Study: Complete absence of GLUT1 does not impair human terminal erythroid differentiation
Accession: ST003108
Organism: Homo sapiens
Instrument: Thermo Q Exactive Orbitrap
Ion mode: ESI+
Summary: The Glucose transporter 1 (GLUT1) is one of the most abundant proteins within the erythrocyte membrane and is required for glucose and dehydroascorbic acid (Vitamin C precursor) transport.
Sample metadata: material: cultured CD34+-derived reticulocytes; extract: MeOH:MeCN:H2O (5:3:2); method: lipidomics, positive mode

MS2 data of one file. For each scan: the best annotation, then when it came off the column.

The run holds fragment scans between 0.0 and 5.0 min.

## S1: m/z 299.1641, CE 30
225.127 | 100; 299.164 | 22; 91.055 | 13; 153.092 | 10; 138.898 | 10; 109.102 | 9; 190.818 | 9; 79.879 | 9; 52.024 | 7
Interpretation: The ion is C19H23O3+. Observed at 4.08 min.
Peak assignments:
- 91.055 = C7H7+
- 109.102 = C8H13+ (C11H10O3 lost)
- 153.092 = C9H13O2+ (C10H10O lost)
- 225.127 = C16H17O+ (C3H6O2 lost)
- 299.164 = C19H23O3+ precursor

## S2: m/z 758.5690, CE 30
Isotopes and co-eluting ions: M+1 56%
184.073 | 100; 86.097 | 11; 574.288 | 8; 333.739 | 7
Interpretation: [M+H]+ of PC 34:2, C42H80NO8P. Observed at 3.56 min.
Peak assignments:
- 86.097 = C5H12N+
- 184.073 = C5H15NO4P+

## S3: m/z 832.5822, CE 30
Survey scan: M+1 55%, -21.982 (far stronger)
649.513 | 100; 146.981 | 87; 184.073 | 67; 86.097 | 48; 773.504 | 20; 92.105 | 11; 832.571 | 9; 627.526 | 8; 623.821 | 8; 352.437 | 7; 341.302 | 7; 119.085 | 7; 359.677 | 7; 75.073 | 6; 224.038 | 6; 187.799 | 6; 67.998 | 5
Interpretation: C46H84NNaO8P+; most likely C46H84NO8P as [M+Na]+. No structure assigned. Observed at 3.04 min.
Peak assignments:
- 86.097 = C5H12N+
- 146.981 = C2H5NaO4P+

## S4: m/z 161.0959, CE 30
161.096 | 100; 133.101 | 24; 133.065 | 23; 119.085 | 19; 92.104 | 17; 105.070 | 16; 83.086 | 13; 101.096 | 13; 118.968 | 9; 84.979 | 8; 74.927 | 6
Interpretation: The ion is C11H13O+. Observed at 3.93 min.
Candidates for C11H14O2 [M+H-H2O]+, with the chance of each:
- 1-phenylethyl propionate, CCC(=O)OC(C)c1ccccc1: 30%
- 3-(4-ethylphenyl)propanoic Acid, CCc1ccc(CCC(=O)O)cc1: 15%
- not listed: 55%
Peak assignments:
- 105.070 = C8H9+ (C3H4O lost)
- 119.085 = C9H11+ (C2H2O lost)
- 133.065 = C9H9O+ (C2H4 lost)
- 133.101 = C10H13+ (CO lost)
- 161.096 = C11H13O+ precursor

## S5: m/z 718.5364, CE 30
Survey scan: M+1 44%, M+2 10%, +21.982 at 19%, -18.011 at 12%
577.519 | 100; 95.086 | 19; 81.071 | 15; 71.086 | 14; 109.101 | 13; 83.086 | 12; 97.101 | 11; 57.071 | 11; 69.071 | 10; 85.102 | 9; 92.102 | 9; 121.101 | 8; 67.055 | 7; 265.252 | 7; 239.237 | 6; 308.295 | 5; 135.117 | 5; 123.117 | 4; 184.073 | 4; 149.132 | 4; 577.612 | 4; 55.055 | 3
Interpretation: Level 3: PE 34:1 | C39H76NO8P | [M+H]+. Only the total of carbons and double bonds is known. Observed at 3.04 min.
Peak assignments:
- 57.071 = C4H9+
- 67.055 = C5H7+
- 69.071 = C5H9+
- 71.086 = C5H11+
- 81.071 = C6H9+
- 83.086 = C6H11+
- 85.102 = C6H13+
- 95.086 = C7H11+
- 97.101 = C7H13+
- 109.101 = C8H13+
- 121.101 = C9H13+
- 123.117 = C9H15+
- 135.117 = C10H15+
- 149.132 = C11H17+
- 239.237 = C16H31O+
- 308.295 = C20H38NO+
- 577.519 = C37H69O4+ (C2H8NO4P lost)

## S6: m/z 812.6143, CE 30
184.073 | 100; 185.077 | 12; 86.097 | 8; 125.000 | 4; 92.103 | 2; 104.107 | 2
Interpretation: [M+H]+ of PC 38:3, C46H86NO8P. Observed at 3.14 min.
Peak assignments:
- 86.097 = C5H12N+
- 125.000 = C2H6O4P+
- 184.073 = C5H15NO4P+

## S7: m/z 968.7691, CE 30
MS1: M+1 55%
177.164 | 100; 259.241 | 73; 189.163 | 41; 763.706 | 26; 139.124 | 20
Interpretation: The ion is C63H102NO6+. Observed at 3.74 min.
Peak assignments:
- 177.164 = C13H21+
- 189.163 = C14H21+

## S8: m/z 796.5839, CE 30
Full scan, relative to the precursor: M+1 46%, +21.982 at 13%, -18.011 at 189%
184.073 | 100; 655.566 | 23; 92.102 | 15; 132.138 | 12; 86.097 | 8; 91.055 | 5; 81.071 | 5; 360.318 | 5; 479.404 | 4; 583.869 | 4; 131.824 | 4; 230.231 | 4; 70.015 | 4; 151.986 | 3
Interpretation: The ion is C45H83NO8P+. Likely class: Glycerophospholipids. Observed at 3.17 min.
Peak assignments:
- 81.071 = C6H9+
- 86.097 = C5H12N+
- 91.055 = C7H7+
- 132.138 = C7H18NO+
- 184.073 = C5H15NO4P+
- 655.566 = C43H75O4+ (C2H8NO4P lost)

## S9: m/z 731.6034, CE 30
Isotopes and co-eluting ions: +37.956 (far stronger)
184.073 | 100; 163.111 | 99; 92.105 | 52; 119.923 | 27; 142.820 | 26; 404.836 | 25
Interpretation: [M+H]+ of SM 36:1;O2, C41H83N2O6P (rule-based lipid annotation). Observed at 3.03 min.
Peak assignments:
- 163.111 = C11H15O+
- 184.073 = C5H15NO4P+

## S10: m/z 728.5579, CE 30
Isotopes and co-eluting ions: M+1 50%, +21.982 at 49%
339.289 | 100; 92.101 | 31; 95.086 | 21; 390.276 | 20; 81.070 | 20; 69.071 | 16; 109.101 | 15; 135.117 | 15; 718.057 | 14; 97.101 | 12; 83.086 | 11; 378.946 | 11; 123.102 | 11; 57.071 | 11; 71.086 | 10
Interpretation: The ion is C41H79NO7P+. Observed at 3.13 min.
Peak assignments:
- 57.071 = C4H9+
- 69.071 = C5H9+
- 71.086 = C5H11+
- 81.070 = C6H9+
- 83.086 = C6H11+
- 95.086 = C7H11+
- 97.101 = C7H13+
- 109.101 = C8H13+
- 135.117 = C10H15+
- 339.289 = C21H39O3+

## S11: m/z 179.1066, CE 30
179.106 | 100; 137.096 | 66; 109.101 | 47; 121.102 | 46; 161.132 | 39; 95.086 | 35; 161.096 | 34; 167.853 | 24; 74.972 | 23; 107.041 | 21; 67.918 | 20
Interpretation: The ion is C11H15O2+. Observed at 3.98 min.
Candidates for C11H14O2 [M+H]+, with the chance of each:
- CC12CCC(=O)C=C1CCCC2=O: 42%
- 6,6-dimethyl-3,3a,5,7-tetrahydroindene-2,4-dione, CC1(C)CC(=O)C2CC(=O)C=C2C1: 7%
- 7-methyladamantane-2,4-dione, CC12CC3CC(C1)C(=O)C(C2)C3=O: 6%
- not listed: 45%
Peak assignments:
- 95.086 = C7H11+ (C4H4O2 lost)
- 109.101 = C8H13+ (C3H2O2 lost)
- 121.102 = C9H13+ (C2H2O2 lost)
- 137.096 = C9H13O+ (C2H2O lost)
- 161.096 = C11H13O+ (H2O lost)
- 179.106 = C11H15O2+ precursor

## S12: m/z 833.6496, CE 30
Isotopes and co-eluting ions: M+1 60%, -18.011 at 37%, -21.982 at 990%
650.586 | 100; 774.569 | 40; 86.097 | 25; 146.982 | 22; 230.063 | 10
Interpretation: C47H91N2NaO6P+; most likely C47H91N2O6P as [M+Na]+. No structure assigned. Observed at 3.15 min.
Peak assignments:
- 86.097 = C5H12N+
- 146.982 = C2H5NaO4P+
